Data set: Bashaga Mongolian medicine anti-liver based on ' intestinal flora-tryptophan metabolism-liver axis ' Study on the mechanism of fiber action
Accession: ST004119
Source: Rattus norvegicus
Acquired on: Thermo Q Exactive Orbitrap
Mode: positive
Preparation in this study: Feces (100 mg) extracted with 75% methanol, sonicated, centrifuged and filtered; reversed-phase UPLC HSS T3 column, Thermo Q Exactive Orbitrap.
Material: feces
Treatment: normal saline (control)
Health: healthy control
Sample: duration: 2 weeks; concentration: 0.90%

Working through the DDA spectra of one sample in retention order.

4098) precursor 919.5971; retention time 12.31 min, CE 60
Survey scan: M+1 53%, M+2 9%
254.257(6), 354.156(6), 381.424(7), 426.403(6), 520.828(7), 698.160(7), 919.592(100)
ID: Not annotated.

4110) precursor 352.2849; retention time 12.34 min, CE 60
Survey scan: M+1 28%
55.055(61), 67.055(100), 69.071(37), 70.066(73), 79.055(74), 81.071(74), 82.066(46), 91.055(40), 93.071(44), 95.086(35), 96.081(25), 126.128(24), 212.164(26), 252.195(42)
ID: Ion formula C21H38NO3+; adduct and structure open. (p = 1.00).
Annotated peaks: 55.055 = C4H7+ | 67.055 = C5H7+ | 69.071 = C5H9+ | 70.066 = C4H8N+ | 79.055 = C6H7+ | 81.071 = C6H9+ | 82.066 = C5H8N+ | 91.055 = C7H7+ | 93.071 = C7H9+ | 95.086 = C7H11+ | 96.081 = C6H10N+ | 126.128 = C8H16N+

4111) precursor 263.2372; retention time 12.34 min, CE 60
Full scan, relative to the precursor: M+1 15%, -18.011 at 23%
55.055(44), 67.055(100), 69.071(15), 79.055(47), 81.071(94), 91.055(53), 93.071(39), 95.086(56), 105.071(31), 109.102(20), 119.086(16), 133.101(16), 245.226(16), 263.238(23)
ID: Ion formula C18H31O+; adduct and structure open. (p = 1.00).
Annotated peaks: 55.055 = C4H7+ | 67.055 = C5H7+ (loss of C13H24O) | 69.071 = C5H9+ (loss of C13H22O) | 79.055 = C6H7+ (loss of C12H24O) | 81.071 = C6H9+ (loss of C12H22O) | 91.055 = C7H7+ (loss of C11H24O) | 93.071 = C7H9+ (loss of C11H22O) | 95.086 = C7H11+ (loss of C11H20O) | 105.071 = C8H9+ (loss of C10H22O) | 109.102 = C8H13+ (loss of C10H18O) | 119.086 = C9H11+ (loss of C9H20O) | 133.101 = C10H13+ (loss of C8H18O) | 263.238 = C18H31O+ precursor

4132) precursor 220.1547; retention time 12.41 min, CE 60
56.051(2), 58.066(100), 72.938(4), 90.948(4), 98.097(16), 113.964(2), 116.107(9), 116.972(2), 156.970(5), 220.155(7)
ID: Ion formula C10H22NO4+; adduct and structure open. (p = 0.99).
Annotated peaks: 58.066 = C3H8N+ (loss of C7H14O4) | 98.097 = C6H12N+ (loss of C4H10O4) | 116.107 = C6H14NO+ (loss of C4H8O3) | 220.155 = C10H22NO4+ precursor

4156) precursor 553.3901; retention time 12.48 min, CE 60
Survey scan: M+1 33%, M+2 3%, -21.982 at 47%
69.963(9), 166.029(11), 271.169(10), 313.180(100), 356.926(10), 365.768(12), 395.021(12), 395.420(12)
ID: No annotation.

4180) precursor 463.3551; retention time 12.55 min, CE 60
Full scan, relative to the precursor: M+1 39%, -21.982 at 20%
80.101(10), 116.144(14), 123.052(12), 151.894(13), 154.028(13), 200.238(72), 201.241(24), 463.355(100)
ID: No annotation.

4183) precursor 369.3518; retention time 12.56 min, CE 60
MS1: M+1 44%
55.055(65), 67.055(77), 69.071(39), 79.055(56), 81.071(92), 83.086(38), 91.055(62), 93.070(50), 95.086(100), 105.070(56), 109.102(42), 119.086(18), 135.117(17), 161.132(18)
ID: Ion formula C27H45+; adduct and structure open. (p = 0.98).
Annotated peaks: 55.055 = C4H7+ | 67.055 = C5H7+ | 69.071 = C5H9+ | 79.055 = C6H7+ | 81.071 = C6H9+ | 83.086 = C6H11+ | 91.055 = C7H7+ | 93.070 = C7H9+ | 95.086 = C7H11+ | 105.070 = C8H9+ | 109.102 = C8H13+ | 119.086 = C9H11+ | 135.117 = C10H15+

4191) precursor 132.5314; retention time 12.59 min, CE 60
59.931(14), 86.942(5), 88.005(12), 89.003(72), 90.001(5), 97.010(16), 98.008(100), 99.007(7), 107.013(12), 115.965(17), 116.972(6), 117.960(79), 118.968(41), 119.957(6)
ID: No confident match or formula.
